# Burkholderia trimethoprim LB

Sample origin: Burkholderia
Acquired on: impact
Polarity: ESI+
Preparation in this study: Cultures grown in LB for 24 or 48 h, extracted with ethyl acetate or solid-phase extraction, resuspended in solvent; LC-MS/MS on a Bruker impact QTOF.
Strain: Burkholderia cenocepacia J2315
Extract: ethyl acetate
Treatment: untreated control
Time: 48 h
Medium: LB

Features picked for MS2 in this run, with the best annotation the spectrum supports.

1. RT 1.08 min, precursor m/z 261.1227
70.0651|160 C4H8N+ pyrrolinium (proline/pyrrolidine immonium)
84.0448|20
86.0966|16
91.0540|57 C7H7+ benzyl/tropylium
96.0441|17
98.0601|110 C5H8NO+
107.0490|537 C7H7O+ hydroxybenzyl
108.0521|44
110.0712|25
113.0708|78 C5H9N2O+
119.0486|65 C8H7O+
136.0755|444 C8H10NO+ tyrosine immonium
137.0781|44
147.0447|26 C9H7O2+
153.0655|17 C7H9N2O2+
154.0735|137 C7H10N2O2+•
155.0808|136 C7H11N2O2+
188.1077|17 C12H14NO+ (loss of C2H3NO2)
233.1287|35 C13H17N2O2+ (loss of CO)
259.1148|49
261.1227|1000 C14H17N2O3+ precursor
ID: [M+H]+ of cyclo(tyrosyl-prolyl) (C14H16N2O3); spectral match. C1(=O)C(Cc2ccc(O)cc2)N=C(O)C2CCCN12. Class: Carboxylic acids and derivatives.

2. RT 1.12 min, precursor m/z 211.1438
70.0650|280 C4H8N+
86.0963|148 C5H12N+
88.0753|82 C4H10NO+
98.0607|153 C5H8NO+
100.0756|162 C5H10NO+
114.0916|60 C6H12NO+ (loss of C5H7NO)
123.0115|159
138.1273|108 C9H16N+ (loss of C2H3NO2)
154.0723|123
183.1489|79 C10H19N2O+ (loss of CO)
211.1438|1000 C11H19N2O2+ precursor
ID: [M+H]+ of C11H18N2O2: Cyclo(proline-leucine), CC(C)CC1NC(=O)C2CCCN2C1=O, or an isomer much like it. Likely class: Carboxylic acids and derivatives. (p = 0.96).
Chance of each structure for C11H18N2O2 [M+H]+: Cyclo(proline-leucine), CC(C)CC1NC(=O)C2CCCN2C1=O, p=0.96 | none of these, p=0.04

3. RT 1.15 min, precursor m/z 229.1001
70.0654|113 C4H8N+
84.0445|46 C4H6NO+
86.0967|94 C5H12N+
116.0712|99 C5H10NO2+
125.0710|398 C6H9N2O+
126.0737|33
153.1020|52 C8H13N2O+ (loss of C2H4OS)
181.0968|1000 C9H13N2O2+ (loss of CH4S)
182.1002|101
229.1000|63 C10H17N2O2S+ precursor
ID: Ion formula C10H17N2O2S+; adduct and structure open. (p = 1.00)

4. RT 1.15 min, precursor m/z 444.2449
70.0650|188 C4H8N+
86.0967|87 C5H12N+
130.0499|82 C5H8NO3+
147.0762|204 C5H11N2O3+
173.1281|126 C8H17N2O2+
227.1034|51 C10H15N2O4+
230.1129|32
244.1290|1000 C10H18N3O4+
245.1317|110
251.0810|36
444.2464|66 C19H34N5O7+ precursor
ID: Ion C19H34N5O7+, likely [M+H]+ of C19H33N5O7; structure open. (p = 0.98).
Chance of each structure for C19H33N5O7 [M+H]+: CCC(C)C(NC(=O)C(N)CO)C(=O)N1CCCC1C(=O)NC(CCC(N)=O)C(=O)O (in silico), p=0.13 | CC(C)CC(NC(=O)C(N)CO)C(=O)N1CCCC1C(=O)NC(CCC(N)=O)C(=O)O (in silico), p=0.06 | none of these, p=0.81

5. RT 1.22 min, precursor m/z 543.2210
119.0816|48 C4H11N2O2+
215.1392|112
283.1046|1000
284.1074|152
ID: Ion formula C28H32N4NaO6+; adduct and structure open. Another ion of the same compound would help confirm this. (p = 0.97)
